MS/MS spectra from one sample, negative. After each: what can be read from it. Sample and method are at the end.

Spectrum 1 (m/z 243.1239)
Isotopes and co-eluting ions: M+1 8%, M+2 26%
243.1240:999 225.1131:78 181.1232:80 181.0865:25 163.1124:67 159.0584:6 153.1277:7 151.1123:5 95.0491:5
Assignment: Likely formula C12H20O5 ([M-H]-, ion C12H19O5-). (p = 0.96). It comes off at 9.5 min.
Peak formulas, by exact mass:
  151.1123 C10H15O-
  163.1124 C11H15O-
  181.0865 C10H13O3-
  181.1232 C11H17O2-
  225.1131 C12H17O4-
  243.1240 C12H19O5- (precursor)

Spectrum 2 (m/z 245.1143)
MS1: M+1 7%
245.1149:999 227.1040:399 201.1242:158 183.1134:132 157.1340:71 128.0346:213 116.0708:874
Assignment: Putatively Val-Glu (C10H18N2O5, [M-H]-): CC(C)C(N)C(=O)NC(CCC(=O)O)C(=O)O. It comes off at 10.3 min.
Peak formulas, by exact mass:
  128.0346 C5H6NO3-
  157.1340 C8H17N2O-
  183.1134 C9H15N2O2-
  201.1242 C9H17N2O3-
  227.1040 C10H15N2O4-
  245.1149 C10H17N2O5- (precursor)

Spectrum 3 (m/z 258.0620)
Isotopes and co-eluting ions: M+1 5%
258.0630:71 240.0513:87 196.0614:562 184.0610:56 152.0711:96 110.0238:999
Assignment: Unknown. It comes off at 10.8 min.

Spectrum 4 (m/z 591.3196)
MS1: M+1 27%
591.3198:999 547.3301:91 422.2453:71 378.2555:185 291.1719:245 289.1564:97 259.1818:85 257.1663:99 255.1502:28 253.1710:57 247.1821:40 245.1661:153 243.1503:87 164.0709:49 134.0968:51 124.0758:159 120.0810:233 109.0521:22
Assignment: Likely formula C33H44N4O6 ([M-H]-, ion C33H43N4O6-). (p = 0.99). It comes off at 3.5 min.
Peak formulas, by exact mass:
  109.0521 C4H5N4-
  124.0758 C5H8N4-•
  164.0709 C7H8N4O-•
  243.1503 C15H19N2O-
  245.1661 C15H21N2O-
  247.1821 C15H23N2O-
  253.1710 C17H21N2-
  255.1502 C16H19N2O-
  257.1663 C16H21N2O-
  259.1818 C16H23N2O-
  289.1564 C16H21N2O3-
  291.1719 C16H23N2O3-
  378.2555 C24H32N3O-
  422.2453 C25H32N3O3-
  547.3301 C32H43N4O4-
  591.3198 C33H43N4O6- (precursor)
Structure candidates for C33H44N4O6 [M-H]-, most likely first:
  Urobilinogen, CCC1=C(C)C(Cc2[nH]c(Cc3[nH]c(CC4NC(=O)C(C)=C4CC)c(C)c3CCC(=O)O)c(CCC(=O)O)c2C)NC1=O: 0.42
  other: 0.58

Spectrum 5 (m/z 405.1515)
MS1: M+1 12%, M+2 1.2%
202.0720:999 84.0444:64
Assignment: The ion is C16H25N2O10-. (p = 0.98). It comes off at 7.9 min.
Peak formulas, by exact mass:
  202.0720 C8H12NO5-

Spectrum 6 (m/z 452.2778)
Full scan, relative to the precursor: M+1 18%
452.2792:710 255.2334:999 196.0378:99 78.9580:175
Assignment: lysophosphatidylethanolamine; LPE 16:0; C21H44NO7P; [M-H]-. It comes off at 3.3 min.
Peak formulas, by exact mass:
  196.0378 C5H11NO5P-
  255.2334 C16H31O2-
  452.2792 C21H43NO7P- (precursor)

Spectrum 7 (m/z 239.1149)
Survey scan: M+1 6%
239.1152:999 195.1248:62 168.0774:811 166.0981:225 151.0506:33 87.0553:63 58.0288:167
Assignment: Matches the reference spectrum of Anserine. Formula C10H16N4O3, ion [M-H]-, structure Cn1cncc1CC(N=C(O)CCN)C(=O)O. It comes off at 10.6 min.
Peak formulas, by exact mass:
  166.0981 C8H12N3O-
  168.0774 C7H10N3O2-
  195.1248 C9H15N4O-
  239.1152 C10H15N4O3- (precursor)

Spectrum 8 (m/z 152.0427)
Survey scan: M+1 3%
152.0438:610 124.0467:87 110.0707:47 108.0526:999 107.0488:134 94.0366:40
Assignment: No annotation. It comes off at 7.2 min.

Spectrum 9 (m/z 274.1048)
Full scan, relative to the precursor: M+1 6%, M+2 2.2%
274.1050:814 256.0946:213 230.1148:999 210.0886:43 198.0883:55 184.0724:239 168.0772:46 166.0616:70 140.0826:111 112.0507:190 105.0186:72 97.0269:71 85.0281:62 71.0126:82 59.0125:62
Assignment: Likely formula C10H17N3O6 ([M-H]-, ion C10H16N3O6-). (p = 0.98). It comes off at 10.2 min.
Peak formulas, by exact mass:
  140.0826 C6H10N3O-
  166.0616 C7H8N3O2-
  184.0724 C7H10N3O3-
  198.0883 C8H12N3O3-
  210.0886 C9H12N3O3-
  230.1148 C9H16N3O4-
  256.0946 C10H14N3O5-
  274.1050 C10H16N3O6- (precursor)

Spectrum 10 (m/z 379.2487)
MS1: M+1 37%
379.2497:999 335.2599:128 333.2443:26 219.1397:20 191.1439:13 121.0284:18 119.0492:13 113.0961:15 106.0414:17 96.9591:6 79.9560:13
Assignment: The ion is C22H35O5-. (p = 1.00). It comes off at 2.9 min.
Peak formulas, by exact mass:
  191.1439 C13H19O-
  219.1397 C14H19O2-
  333.2443 C21H33O3-
  335.2599 C21H35O3-
  379.2497 C22H35O5- (precursor)

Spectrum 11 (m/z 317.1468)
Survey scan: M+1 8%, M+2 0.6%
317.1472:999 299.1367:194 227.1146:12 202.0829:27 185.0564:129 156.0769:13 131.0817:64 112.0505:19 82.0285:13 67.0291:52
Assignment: The ion is C12H21N4O6-. (p = 0.99). It comes off at 13.6 min.
Peak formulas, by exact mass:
  185.0564 C7H9N2O4-
  202.0829 C7H12N3O4-
  227.1146 C9H15N4O3-
  299.1367 C12H19N4O5-
  317.1472 C12H21N4O6- (precursor)

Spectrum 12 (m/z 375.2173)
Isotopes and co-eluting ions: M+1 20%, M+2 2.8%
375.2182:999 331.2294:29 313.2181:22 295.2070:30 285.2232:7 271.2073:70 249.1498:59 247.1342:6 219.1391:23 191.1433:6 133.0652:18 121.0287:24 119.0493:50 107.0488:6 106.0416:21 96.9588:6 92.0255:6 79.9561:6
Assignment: Likely formula C22H32O5 ([M-H]-, ion C22H31O5-). (p = 0.93). It comes off at 2.9 min.
Peak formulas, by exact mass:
  133.0652 C9H9O-
  219.1391 C14H19O2-
  247.1342 C15H19O3-
  249.1498 C15H21O3-
  271.2073 C19H27O-
  285.2232 C20H29O-
  295.2070 C21H27O-
  313.2181 C21H29O2-
  331.2294 C21H31O3-
  375.2182 C22H31O5- (precursor)

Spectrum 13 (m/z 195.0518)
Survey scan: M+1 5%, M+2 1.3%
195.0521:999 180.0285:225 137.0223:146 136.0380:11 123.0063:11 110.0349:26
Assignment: Neutral formula C7H8N4O3 ([M-H]-); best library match 1,7-dimethyluric acid, SMILES Cn1c(=O)[nH]c2[nH]c(=O)n(C)c(=O)c21. It comes off at 5.5 min.
Peak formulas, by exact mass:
  180.0285 C6H4N4O3-•
  195.0521 C7H7N4O3- (precursor)

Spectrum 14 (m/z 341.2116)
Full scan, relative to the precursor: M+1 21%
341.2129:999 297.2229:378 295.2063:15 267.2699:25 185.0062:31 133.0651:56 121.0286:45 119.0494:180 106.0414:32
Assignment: Putatively 2-Hydroxy-6-[(8Z,11Z)-8,11,14-pentadecatrien-1-yl]benzoic acid (C22H30O3, [M-H]-): C=CCC=CCC=CCCCCCCCc1cccc(O)c1C(=O)O Chain, branch and double-bond positions are not determined. It comes off at 2.8 min.
Peak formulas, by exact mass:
  295.2063 C21H27O-
  297.2229 C21H29O-
  341.2129 C22H29O3- (precursor)

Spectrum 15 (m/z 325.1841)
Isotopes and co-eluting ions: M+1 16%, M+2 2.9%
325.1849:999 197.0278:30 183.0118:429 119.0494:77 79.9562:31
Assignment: Likely formula C18H30O3S ([M-H]-, ion C18H29O3S-). Likely class: Benzene and substituted derivatives. (p = 0.96). It comes off at 2.7 min.
Peak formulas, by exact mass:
  183.0118 C8H7O3S-
  197.0278 C9H9O3S-
  325.1849 C18H29O3S- (precursor)
Structure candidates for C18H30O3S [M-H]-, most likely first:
  4-dodecan-3-ylbenzenesulfonic acid, CCCCCCCCCC(CC)c1ccc(S(=O)(=O)O)cc1: 0.14
  2-dodecan-3-ylbenzenesulfonic acid, CCCCCCCCCC(CC)c1ccccc1S(=O)(=O)O: 0.05
  4-dodecan-2-ylbenzenesulfonic acid, CCCCCCCCCCC(C)c1ccc(S(=O)(=O)O)cc1: 0.05
  other: 0.76

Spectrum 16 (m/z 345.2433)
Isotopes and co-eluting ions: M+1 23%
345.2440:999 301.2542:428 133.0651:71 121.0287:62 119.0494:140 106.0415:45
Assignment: C22H34O3, seen as [M-H]-. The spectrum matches Ginkgolic acid, C(=CCCCCCC)CCCCCCCc1cccc(O)c1C(=O)O (MSI level 2). The spectrum does not place double bonds or branches. It comes off at 2.7 min.
Peak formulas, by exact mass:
  301.2542 C21H33O-
  345.2440 C22H33O3- (precursor)

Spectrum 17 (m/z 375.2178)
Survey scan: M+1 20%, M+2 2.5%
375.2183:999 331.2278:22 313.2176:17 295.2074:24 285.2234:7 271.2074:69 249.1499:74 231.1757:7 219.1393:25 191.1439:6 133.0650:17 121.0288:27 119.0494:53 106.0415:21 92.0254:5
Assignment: Likely formula C22H32O5 ([M-H]-, ion C22H31O5-). (p = 0.93). It comes off at 2.8 min.
Peak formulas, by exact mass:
  121.0288 C7H5O2-
  191.1439 C13H19O-
  219.1393 C14H19O2-
  231.1757 C16H23O-
  249.1499 C15H21O3-
  271.2074 C19H27O-
  285.2234 C20H29O-
  295.2074 C21H27O-
  313.2176 C21H29O2-
  331.2278 C21H31O3-
  375.2183 C22H31O5- (precursor)

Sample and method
Source: Homo sapiens
MS platform: Thermo Q Exactive HF hybrid Orbitrap
Study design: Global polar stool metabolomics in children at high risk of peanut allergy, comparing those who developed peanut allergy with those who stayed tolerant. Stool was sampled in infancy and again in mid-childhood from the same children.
Clinical group: not peanut allergic (tolerant)
Material: feces
Run details: chromatography: HILIC; SeQuant ZIC-pHILIC (150 x 2.1 mm,5um); allergic infant: Tolerant 8 yrs
Study: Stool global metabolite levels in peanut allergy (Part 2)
